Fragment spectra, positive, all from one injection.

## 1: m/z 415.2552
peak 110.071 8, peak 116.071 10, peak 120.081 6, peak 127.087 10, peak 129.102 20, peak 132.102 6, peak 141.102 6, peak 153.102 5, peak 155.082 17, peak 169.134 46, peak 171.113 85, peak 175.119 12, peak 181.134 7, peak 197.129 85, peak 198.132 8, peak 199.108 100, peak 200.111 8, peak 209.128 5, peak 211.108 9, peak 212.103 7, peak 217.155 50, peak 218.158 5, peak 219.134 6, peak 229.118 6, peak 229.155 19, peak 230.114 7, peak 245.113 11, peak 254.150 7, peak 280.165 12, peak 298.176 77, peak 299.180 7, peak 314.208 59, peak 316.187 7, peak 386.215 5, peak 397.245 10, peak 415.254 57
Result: C19H35N4O6+; most likely C19H34N4O6 as [M+H]+. No structure assigned. Class: Polypeptides. RT 1.8 min.
Assigned peaks: 110.071 C5H8N3+; 116.071 C5H10NO2+; 127.087 C6H11N2O+; 132.102 C6H14NO2+; 141.102 C7H13N2O+; 153.102 C8H13N2O+; 155.082 C7H11N2O2+; 169.134 C9H17N2O+; 171.113 C8H15N2O2+; 175.119 C6H15N4O2+; 181.134 C10H17N2O+; 197.129 C10H17N2O2+; 199.108 C9H15N2O3+; 209.128 C11H17N2O2+; 211.108 C10H15N2O3+; 212.103 C9H14N3O3+; 217.155 C10H21N2O3+ loss of C9H14N2O3; 219.134 C9H19N2O4+ loss of C10H16N2O2; 229.118 C10H17N2O4+ loss of C9H18N2O2; 229.155 C11H21N2O3+ loss of C8H14N2O3; 230.114 C9H16N3O4+ loss of C10H19NO2; 245.113 C10H17N2O5+ loss of C9H18N2O; 254.150 C12H20N3O3+ loss of C7H15NO3; 280.165 C14H22N3O3+ loss of C5H13NO3; 298.176 C14H24N3O4+ loss of C5H11NO2; 314.208 C15H28N3O4+ loss of C4H7NO2; 316.187 C14H26N3O5+ loss of C5H9NO; 397.245 C19H33N4O5+ loss of H2O; 415.254 C19H35N4O6+ precursor
Ranked candidates for C19H34N4O6 [M+H]+: CC(C)C(NC(=O)C(NC(=O)C1CCCN1C(=O)C(N)C(C)O)C(C)C)C(=O)O (in silico) (18%); other (82%)

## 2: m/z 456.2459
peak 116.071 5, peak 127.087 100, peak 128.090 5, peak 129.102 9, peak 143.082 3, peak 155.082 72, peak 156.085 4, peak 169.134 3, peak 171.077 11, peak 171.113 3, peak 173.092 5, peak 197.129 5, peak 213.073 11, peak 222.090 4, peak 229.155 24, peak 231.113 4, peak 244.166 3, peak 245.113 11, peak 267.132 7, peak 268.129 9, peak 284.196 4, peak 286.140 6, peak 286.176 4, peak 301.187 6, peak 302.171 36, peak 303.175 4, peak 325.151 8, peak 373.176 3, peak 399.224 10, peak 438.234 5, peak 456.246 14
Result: C20H34N5O7+; most likely C20H33N5O7 as [M+H]+. No structure assigned. Class: Polypeptides. RT 1.8 min.
Assigned peaks: 116.071 C5H10NO2+; 127.087 C6H11N2O+; 155.082 C7H11N2O2+; 171.077 C7H11N2O3+; 173.092 C7H13N2O3+; 197.129 C10H17N2O2+; 229.155 C11H21N2O3+; 231.113 C13H15N2O2+; 245.113 C10H17N2O5+; 268.129 C12H18N3O4+ loss of C8H16N2O3; 286.140 C12H20N3O5+ loss of C8H14N2O2; 286.176 C13H24N3O4+ loss of C7H10N2O3; 301.187 C13H25N4O4+ loss of C7H9NO3; 302.171 C13H24N3O5+ loss of C7H10N2O2; 325.151 C14H21N4O5+ loss of C6H13NO2; 399.224 C18H31N4O6+ loss of C2H3NO; 438.234 C20H32N5O6+ loss of H2O; 456.246 C20H34N5O7+ precursor

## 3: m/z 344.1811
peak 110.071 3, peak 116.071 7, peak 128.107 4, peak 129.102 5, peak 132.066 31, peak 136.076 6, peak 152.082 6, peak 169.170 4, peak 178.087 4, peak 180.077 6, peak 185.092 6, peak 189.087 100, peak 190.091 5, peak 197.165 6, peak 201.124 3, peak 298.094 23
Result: C15H26N3O6+; most likely C15H25N3O6 as [M+H]+. No structure assigned. RT 1.8 min.
Assigned peaks: 116.071 C5H10NO2+; 132.066 C5H10NO3+; 136.076 C8H10NO+; 152.082 C7H10N3O+ loss of C8H16O5; 180.077 C8H10N3O2+ loss of C7H16O4; 185.092 C8H13N2O3+ loss of C7H13NO3; 189.087 C7H13N2O4+ loss of C8H13NO2; 197.165 C11H21N2O+ loss of C4H5NO5

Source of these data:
Organism: Variovorax sp. GV035
Acquired on: Q Exactive
Material: culture supernatant
Method: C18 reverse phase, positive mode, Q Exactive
Medium: R2A
Extract: methanol-water (1:1)
Strain: Variovorax sp. GV035
Data set: Populus trees 153 microbial isolates
Repository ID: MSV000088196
